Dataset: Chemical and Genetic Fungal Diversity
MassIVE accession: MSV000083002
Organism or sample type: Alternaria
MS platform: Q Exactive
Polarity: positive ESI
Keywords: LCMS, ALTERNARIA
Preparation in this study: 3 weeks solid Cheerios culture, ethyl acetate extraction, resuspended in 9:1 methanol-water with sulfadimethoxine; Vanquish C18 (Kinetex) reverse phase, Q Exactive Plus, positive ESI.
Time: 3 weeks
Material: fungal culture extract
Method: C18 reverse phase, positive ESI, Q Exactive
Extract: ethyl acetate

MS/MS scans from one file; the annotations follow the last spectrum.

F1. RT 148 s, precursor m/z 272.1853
57.0701 13
58.0654 816 C3H8N+
59.0687 14
67.0543 13
69.0700 8
81.0698 63 C6H9+
84.0807 55 C5H10N+
95.0855 19
101.0342 10
115.0388 49 C5H7O3+
123.1167 224 C9H15+
124.1200 15
133.0497 14
133.0648 18
135.0439 13
140.1433 86 C9H18N+
151.0720 9
163.0725 34
165.0882 41
166.0929 10
169.0975 10
195.0988 13
258.0522 9
272.1854 999 C14H26NO4+ (precursor)
F2. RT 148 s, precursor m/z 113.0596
53.0025 15
57.0337 15
57.0701 9
67.0543 95 C5H7+ (loss of CH2O2)
68.0496 68
69.0336 565 C4H5O+ (loss of C2H4O)
69.0699 44 C5H9+ (loss of CO2)
70.0288 87
70.0369 18
70.0651 17
71.0491 63 C4H7O+ (loss of C2H2O)
72.0807 11
72.9371 84
79.0542 45
84.0442 11
85.0647 26 C5H9O+ (loss of CO)
86.0600 13
90.9476 53
95.0127 19
95.0491 67 C6H7O+ (loss of H2O)
95.0854 19
96.0080 51
96.0443 12
96.0807 65
97.0283 10
97.0647 16
108.9584 17
113.0596 999 C6H9O2+ (precursor)
F3. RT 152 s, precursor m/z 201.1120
57.0701 114 C4H9+
67.0543 107 C5H7+
71.0492 67 C4H7O+
79.0542 225 C6H7+
81.0699 123 C6H9+
91.0540 66 C7H7+
93.0698 250 C7H9+
95.0855 237 C7H11+
97.0648 112 C6H9O+
109.1011 338 C8H13+ (loss of C2H4O4)
111.0803 90 C7H11O+ (loss of C3H6O3)
119.0855 347 C9H11+ (loss of CH6O4)
121.1010 160 C9H13+ (loss of CH4O4)
123.0441 83 C7H7O2+ (loss of C3H10O2)
123.0803 99 C8H11O+ (loss of C2H6O3)
131.9743 124
133.0646 85 C9H9O+ (loss of CH8O3)
135.0441 108 C8H7O2+ (loss of C2H10O2)
137.0960 574 C9H13O+ (loss of CH2O2 + H2O)
139.0753 143 C8H11O2+ (loss of C2H6O2)
147.0803 258 C10H11O+ (loss of 3 H2O)
148.0519 92
155.1067 687 C9H15O2+ (loss of CH2O2)
157.0576 176
159.0919 70
165.0909 999 C10H13O2+ (loss of 2 H2O)
183.1021 503 C10H15O3+ (loss of H2O)
201.1115 372 C10H17O4+ (precursor)
F4. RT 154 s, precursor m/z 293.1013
81.0688 24
102.0912 34
123.1167 28
130.0651 39
131.0686 44
191.0702 45
193.1384 68
197.0598 32
198.0667 22
201.0907 70 C13H13O2+ (loss of C2H4O4)
202.1082 32
203.0704 25
205.0852 24
207.0657 33
211.0755 44 C14H11O2+ (loss of CH6O4)
213.0910 57 C14H13O2+ (loss of CH4O4)
217.0495 43
219.0652 86
229.0860 225 C14H13O3+ (loss of CH2O2 + H2O)
231.1010 48 C14H15O3+ (loss of CH2O3)
239.0701 68 C15H11O3+ (loss of 3 H2O)
247.0602 57
247.0964 31
257.0806 999 C15H13O4+ (loss of 2 H2O)
258.0838 95
275.0911 358 C15H15O5+ (loss of H2O)
276.0938 25
293.1045 40 C15H17O6+ (precursor)
F5. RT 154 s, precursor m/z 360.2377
57.0702 36
62.0602 37
67.0544 18
81.0699 138 C6H9+
84.0807 66 C5H10N+
85.0648 32
86.0964 19
88.0756 52 C4H10NO+
99.0441 35
102.0913 261 C5H12NO+
106.0862 137 C4H12NO2+
109.1011 16
115.0386 77 C5H7O3+
116.1070 64 C6H14NO+
123.1167 305 C9H15+
126.0547 19
146.1174 964 C7H16NO2+
147.1203 43
151.0369 55
159.0651 140 C7H11O4+
172.1329 48 C9H18NO2+
220.1177 284 C9H18NO5+
260.1491 488 C12H22NO5+
261.1527 39
275.0518 35
319.0786 444
320.0835 66
360.2376 999 C18H34NO6+ (precursor)
F6. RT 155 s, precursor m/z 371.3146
55.0545 80 C4H7+
57.0701 195 C4H9+ from *CCCC
69.0702 12 C5H9+
71.0855 237 C5H11+
73.0283 12
81.0699 11
83.0490 67
89.0599 26
95.0854 16
97.1011 42
101.0596 444 C5H9O2+
102.0633 11
111.0440 466 C6H7O2+
113.1332 11
129.0545 774 C6H9O3+
130.0576 32
133.0855 25
141.0653 13
147.0650 999 C6H11O4+
148.0684 32
241.1798 11 C14H25O3+ from *C(=O)CCCCC(=O)OCC(CC)CCCC
259.1917 10
264.9790 30
306.9889 17
325.0015 13
330.0058 13
331.0413 81
353.0667 10
F7. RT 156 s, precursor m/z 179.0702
55.0181 59 C3H3O+
56.9650 186
57.0337 65 C3H5O+
57.0701 89
58.0654 85
79.0542 81 C6H7+
81.0698 68 C6H9+ (loss of C4H2O3)
91.0542 114 C7H7+ (loss of C3H4O3)
95.0491 592 C6H7O+ (loss of C4H4O2)
97.9913 74
105.0698 392 C8H9+ (loss of C2H2O3)
107.0491 118 C7H7O+ (loss of C3H4O2)
111.0440 67 C6H7O2+ (loss of C4H4O)
116.0019 70
119.0491 330 C8H7O+ (loss of C2H4O2)
120.0444 264
121.0647 653 C8H9O+ (loss of C2H2O2)
133.0647 499 C9H9O+ (loss of CH2O2)
133.1010 77
135.0439 225 C8H7O2+ (loss of C2H4O)
137.0597 174 C8H9O2+ (loss of C2H2O)
138.0547 75
138.0913 254
151.0753 142 C9H11O2+ (loss of CO)
157.0571 70
160.0754 79
161.0595 760 C10H9O2+ (loss of H2O)
179.0700 999 C10H11O3+ (precursor)
F8. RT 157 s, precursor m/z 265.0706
81.0698 11
95.0854 14
119.0854 12
135.0803 20
139.0388 12
149.0596 14
159.1166 11
163.0386 14
168.0782 21
173.0595 45 C11H9O2+ (loss of C2H4O4)
175.0751 32
177.0544 64 C10H9O3+ (loss of C3H4O3)
187.0388 46 C11H7O3+ (loss of C2H6O3)
187.1116 13
191.0701 49 C11H11O3+ (loss of C2H2O3)
201.0547 24
201.1274 12
203.0701 67 C12H11O3+ (loss of CH2O3)
203.1062 24
205.0493 999 C11H9O4+ (loss of C2H4O2)
206.0527 74
219.0649 98 C12H11O4+ (loss of CH2O2)
219.1127 22
229.0493 126 C13H9O4+ (loss of 2 H2O)
247.0598 169 C13H11O5+ (loss of H2O)
247.1310 17
248.0633 14
265.0703 66 C13H13O6+ (precursor)
F9. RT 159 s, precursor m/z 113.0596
53.0024 19
55.0545 10
56.0497 10
57.0339 14
67.0543 90 C5H7+ (loss of CH2O2)
68.0496 75
69.0335 595 C4H5O+ (loss of C2H4O)
69.0699 45 C5H9+ (loss of CO2)
70.0288 83
70.0367 16
70.0651 24
71.0491 62 C4H7O+ (loss of C2H2O)
72.0809 8
72.9371 82
79.0542 44
84.0445 8
85.0647 30 C5H9O+ (loss of CO)
86.0600 18
90.9477 50
95.0128 19
95.0491 59 C6H7O+ (loss of H2O)
95.0856 17
96.0079 52
96.0444 12
96.0807 85
97.0647 14
108.9581 13
113.0596 999 C6H9O2+ (precursor)
F10. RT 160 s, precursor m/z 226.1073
55.0545 86 C4H7+
80.0494 131 C5H6N+
83.0490 52 C5H7O+
85.0647 36
101.0597 250 C5H9O2+
108.0443 334 C6H6NO+
120.0807 94 C8H10N+
122.0599 111 C7H8NO+
134.0963 23
135.0440 26
148.0754 50 C9H10NO+ (loss of C2H6O3)
149.0961 33
150.0912 198 C9H12NO+ (loss of C2H4O3)
151.0728 26
162.0911 99 C10H12NO+ (loss of CH2O2 + H2O)
163.0726 131
165.0884 247
166.0496 25
167.1064 30
179.0702 30
180.1018 999 C10H14NO2+ (loss of CH2O2)
181.1055 52
184.0964 28
191.1064 29
195.0989 60
208.0967 460 C11H14NO3+ (loss of H2O)
209.0998 29
209.1176 29
F11. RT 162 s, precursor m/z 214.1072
56.9650 27
57.0701 96 C4H9+
69.0700 21
81.0698 32
85.0647 68 C5H9O+
86.0964 101 C5H12N+
95.0854 25
102.0185 24
109.1012 35
129.0909 21
139.0728 29
140.0341 21
144.1017 19
149.9403 24
151.0728 138
153.0439 62
153.0548 21
154.0862 36
157.0334 21
162.0492 61
167.0703 21
172.0967 999 C8H14NO3+ (loss of C2H2O)
173.1002 44
179.0285 20
195.0654 33
196.0963 38
197.0810 22
214.1072 243 C10H16NO4+ (precursor)
F12. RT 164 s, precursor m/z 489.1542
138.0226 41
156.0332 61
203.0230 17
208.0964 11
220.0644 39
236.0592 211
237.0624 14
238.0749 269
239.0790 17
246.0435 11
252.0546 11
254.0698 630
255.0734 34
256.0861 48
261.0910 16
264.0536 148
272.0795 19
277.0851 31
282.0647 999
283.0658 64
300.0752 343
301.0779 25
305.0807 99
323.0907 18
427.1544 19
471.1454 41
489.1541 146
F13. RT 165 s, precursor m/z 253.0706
102.0913 11
120.0573 12
125.0596 32
129.0181 16
149.0596 27
151.0388 400 C8H7O3+
152.0423 18
161.0595 102 C10H9O2+ (loss of C2H4O4)
167.0701 59 C9H11O3+ (loss of C3H2O3)
191.0697 17
193.0494 144 C10H9O4+ (loss of C2H4O2)
208.0683 20
217.0492 10
235.0598 999 C12H11O5+ (loss of H2O)
236.0633 75
253.0709 36 C12H13O6+ (precursor)
F14. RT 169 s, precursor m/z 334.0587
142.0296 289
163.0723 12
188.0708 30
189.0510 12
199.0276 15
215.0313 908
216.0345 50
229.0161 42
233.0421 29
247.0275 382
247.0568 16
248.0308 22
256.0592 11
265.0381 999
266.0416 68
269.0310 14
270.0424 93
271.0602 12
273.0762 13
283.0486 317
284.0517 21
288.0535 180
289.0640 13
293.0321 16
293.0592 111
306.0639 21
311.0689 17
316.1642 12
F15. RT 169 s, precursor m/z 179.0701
55.0181 63 C3H3O+
55.0545 75 C4H7+
56.9650 78
57.0337 81 C3H5O+
58.0654 113
79.0542 83 C6H7+
80.0494 289
81.0699 64 C6H9+ (loss of C4H2O3)
83.0491 74 C5H7O+ (loss of C5H4O2)
91.0542 140 C7H7+ (loss of C3H4O3)
95.0491 604 C6H7O+ (loss of C4H4O2)
101.0597 125
105.0698 397 C8H9+ (loss of C2H2O3)
107.0490 116 C7H7O+ (loss of C3H4O2)
111.0440 68 C6H7O2+ (loss of C4H4O)
119.0491 402 C8H7O+ (loss of C2H4O2)
120.0444 303
121.0647 82 C8H9O+ (loss of C2H2O2)
133.0647 471 C9H9O+ (loss of CH2O2)
133.1011 121
135.0440 228 C8H7O2+ (loss of C2H4O)
137.0596 185 C8H9O2+ (loss of C2H2O)
138.0547 93
150.0912 280
151.0753 170 C9H11O2+ (loss of CO)
160.0756 68
161.0596 765 C10H9O2+ (loss of H2O)
179.0700 999 C10H11O3+ (precursor)
F16. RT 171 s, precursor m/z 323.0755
120.0808 75
187.0752 77 C12H11O2+
189.0907 119 C12H13O2+
191.0701 250 C11H11O3+
193.0494 54 C10H9O4+
201.0543 60 C12H9O3+
203.0701 77 C12H11O3+
213.0544 108 C13H9O3+
215.0700 451 C13H11O3+
217.0495 111 C12H9O4+
217.0846 62
218.0572 140 C12H10O4+•
219.0650 397 C12H11O4+
221.0442 184 C11H9O5+
231.0651 196 C13H11O4+ (loss of C2H4O4)
233.0806 999 C13H13O4+ (loss of C2H2O4)
234.0841 75
235.0601 57 C12H11O5+ (loss of C3H4O3)
243.0650 252 C14H11O4+ (loss of CH4O4)
245.0443 135 C13H9O5+ (loss of C2H6O3)
246.0520 305 C13H10O5+•
259.0599 324 C14H11O5+ (loss of CH2O2 + H2O)
261.0755 216 C14H13O5+ (loss of CH2O3)
263.0548 440 C13H11O6+ (loss of C2H4O2)
277.0704 816 C14H13O6+ (loss of CH2O2)
278.0739 80
287.0550 106 C15H11O6+ (loss of 2 H2O)
305.0652 277 C15H13O7+ (loss of H2O)
F17. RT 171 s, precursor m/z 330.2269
76.0757 104 C3H10NO+
81.0698 70 C6H9+
84.0807 48 C5H10N+
95.0855 12
115.0389 47 C5H7O3+
116.1069 999 C6H14NO+
117.1102 34
123.1167 276 C9H15+
124.1200 14
133.0495 17
142.1225 37
198.1850 19
330.2271 655 C17H32NO5+ (precursor)
F18. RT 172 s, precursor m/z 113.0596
53.0025 13
55.0545 9
57.0337 14
57.0701 22 C4H9+ (loss of C2O2)
65.0387 8
67.0543 144 C5H7+ (loss of CH2O2)
68.0495 54
69.0335 489 C4H5O+ (loss of C2H4O)
69.0699 39 C5H9+ (loss of CO2)
70.0288 60
70.0368 12
70.0651 19
71.0491 75 C4H7O+ (loss of C2H2O)
72.0807 8
72.9372 24
79.0542 36
84.0444 11
85.0647 53 C5H9O+ (loss of CO)
86.0601 11
90.9480 15
95.0126 18
95.0491 144 C6H7O+ (loss of H2O)
95.0856 14
96.0080 38
96.0441 7
96.0807 73
97.0649 11
113.0596 999 C6H9O2+ (precursor)
F19. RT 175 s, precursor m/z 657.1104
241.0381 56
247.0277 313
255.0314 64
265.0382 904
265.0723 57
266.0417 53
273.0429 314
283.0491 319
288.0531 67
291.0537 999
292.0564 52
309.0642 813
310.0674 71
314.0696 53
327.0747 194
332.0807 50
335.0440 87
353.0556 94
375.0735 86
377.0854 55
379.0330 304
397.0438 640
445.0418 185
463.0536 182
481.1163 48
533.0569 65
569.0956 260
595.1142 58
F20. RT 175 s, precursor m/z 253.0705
125.0596 37
129.0181 15
149.0596 30
151.0388 391 C8H7O3+
152.0421 20
161.0595 95 C10H9O2+ (loss of C2H4O4)
167.0702 56 C9H11O3+ (loss of C3H2O3)
191.0701 18
193.0494 153 C10H9O4+ (loss of C2H4O2)
208.0683 24
235.0598 999 C12H11O5+ (loss of H2O)
236.0632 78
253.0711 36 C12H13O6+ (precursor)
F21. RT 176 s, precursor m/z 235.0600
68.9971 70 C3HO2+
111.0076 121 C5H3O3+
123.0439 14
125.0596 77
129.0181 19
145.0647 23
149.0596 56 C9H9O2+ (loss of C3H2O3)
151.0388 991 C8H7O3+ (loss of C4H4O2)
152.0422 34
161.0595 62 C10H9O2+ (loss of C2H2O3)
189.0544 26
193.0494 96 C10H9O4+ (loss of C2H2O)
217.0493 175 C12H9O4+ (loss of H2O)
235.0598 999 C12H11O5+ (precursor)
F22. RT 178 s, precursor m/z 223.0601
58.0654 64
91.0541 23 C7H7+
93.0699 20 C7H9+
111.0439 29 C6H7O2+
119.0491 75 C8H7O+
121.0646 21 C8H9O+
121.0757 26
125.0596 46 C7H9O2+ (loss of C4H2O3)
135.0440 26 C8H7O2+ (loss of C3H4O3)
135.0802 28 C9H11O+ (loss of C2O4)
145.0758 33
149.0233 80 C8H5O3+ (loss of C3H6O2)
149.0597 47 C9H9O2+ (loss of C2H2O3)
153.0910 38
163.0392 35 C9H7O3+ (loss of C2H4O2)
163.0745 26
163.0864 76
177.0545 237 C10H9O3+ (loss of CH2O2)
177.0891 21
178.1224 70
180.0372 36
181.0854 53
181.0977 31
194.0529 98
205.0494 305 C11H9O4+ (loss of H2O)
205.0841 57
205.1197 22
223.0600 999 C11H11O5+ (precursor)

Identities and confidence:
F1 (272.1853): Ion C14H26NO4+, likely [M+H]+ of C14H25NO4; structure open. (p = 0.97).
Chance of each structure for C14H25NO4 [M+H]+: COC(=O)CCC(=O)OC1CC(C)(C)NC(C)(C)C1 0.25 | CC1(C)CC(OC(=O)CCCC(=O)O)CC(C)(C)N1 0.23 | CC(CC(=O)OC1CC(C)(C)NC(C)(C)C1)C(=O)O 0.04 | none of these 0.48
F2 (113.0596): The ion is C6H9O2+.
Chance of each structure for C6H10O3 [M+H-H2O]+: (Hydroxyethyl)methacrylate, C=C(C)C(=O)OCCO 0.14 | none of these 0.86
F3 (201.1120): The ion is C10H17O4+. (p = 1.00)
F4 (293.1013): C15H16O6, [M+H]+: Altenuene or an isomer (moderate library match). COc1cc(O)c2c(c1)C1=CC(O)C(O)CC1(C)OC2=O
F5 (360.2377): Ion C18H34NO6+, likely [M+H]+ of C18H33NO6; structure open.
Chance of each structure for C18H33NO6 [M+H]+: COC(=O)CCC(=O)OCCOCCN1C(C)(C)CC(O)CC1(C)C (in silico) 0.13 | COC(=O)CCC(=O)OC1CC(C)(C)N(OCC(C)(C)O)C(C)(C)C1 0.07 | none of these 0.80
F6 (371.3146): Di(2-ethylhexyl) adipate, C22H42O4, [M+H]+, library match (level 2). SMILES CCCCC(CC)COC(=O)CCCCC(=O)OCC(CC)CCCC
F7 (179.0702): Ion C10H11O3+, likely [M+H]+ of C10H10O3; structure open.
F8 (265.0706): The ion is C13H13O6+. (p = 1.00)
F9 (113.0596): The ion is C6H9O2+.
Chance of each structure for C6H10O3 [M+H-H2O]+: (Hydroxyethyl)methacrylate, C=C(C)C(=O)OCCO 0.14 | none of these 0.86
F10 (226.1073): Ion C11H16NO4+, likely [M+H]+ of C11H15NO4; structure open.
Chance of each structure for C11H15NO4 [M+H]+: 5-[2-formyl-5-(hydroxymethyl)pyrrol-1-yl]pentanoic acid, O=Cc1ccc(CO)n1CCCCC(=O)O (in silico) 0.11 | none of these 0.89
F11 (214.1072): The ion is C10H16NO4+.
F12 (489.1542): Not annotated.
F13 (253.0706): Ion C12H13O6+, likely [M+H]+ of C12H12O6; structure open. (p = 0.99).
Chance of each structure for C12H12O6 [M+H]+: Cc1cc(O)cc2c1C(=O)CC(O)(CC(=O)O)O2 (in silico) 0.10 | 5-(2,4-dihydroxy-6-methylphenyl)-3,5-dioxopentanoic acid, Cc1cc(O)cc(O)c1C(=O)CC(=O)CC(=O)O 0.06 | CC1(O)CC(=O)c2c(CC(=O)O)cc(O)cc2O1 (in silico) 0.06 | none of these 0.78
F14 (334.0587): Unassigned.
F15 (179.0701): Ion C10H11O3+, likely [M+H]+ of C10H10O3; structure open.
F16 (323.0755): The ion is C15H15O8+. (p = 1.00)
F17 (330.2269): Ion C17H32NO5+, likely [M+H]+ of C17H31NO5; structure open. Likely class: Fatty Acyls.
Chance of each structure for C17H31NO5 [M+H]+: COCCN1C(C)(C)CC(OC(=O)CCCC(=O)O)CC1(C)C (in silico) 0.09 | COCCN1C(C)(C)CC(OC(=O)CCC(=O)OC)CC1(C)C (in silico) 0.06 | none of these 0.85
F18 (113.0596): The ion is C6H9O2+.
Chance of each structure for C6H10O3 [M+H-H2O]+: (Hydroxyethyl)methacrylate, C=C(C)C(=O)OCCO 0.14 | none of these 0.86
F19 (657.1104): Unassigned.
F20 (253.0705): Ion C12H13O6+, likely [M+H]+ of C12H12O6; structure open.
Chance of each structure for C12H12O6 [M+H]+: Cc1cc(O)cc2c1C(=O)CC(O)(CC(=O)O)O2 (in silico) 0.10 | 5-(2,4-dihydroxy-6-methylphenyl)-3,5-dioxopentanoic acid, Cc1cc(O)cc(O)c1C(=O)CC(=O)CC(=O)O 0.06 | CC1(O)CC(=O)c2c(CC(=O)O)cc(O)cc2O1 (in silico) 0.06 | none of these 0.78
F21 (235.0600): Ion C12H11O5+, likely [M+H]+ of C12H10O5; structure open.
Chance of each structure for C12H10O5 [M+H]+: 6-(2,4-dihydroxy-6-methylphenyl)-4-hydroxypyran-2-one, Cc1cc(O)cc(O)c1-c1cc(O)cc(=O)o1 0.21 | none of these 0.79
F22 (223.0601): The ion is C11H11O5+.
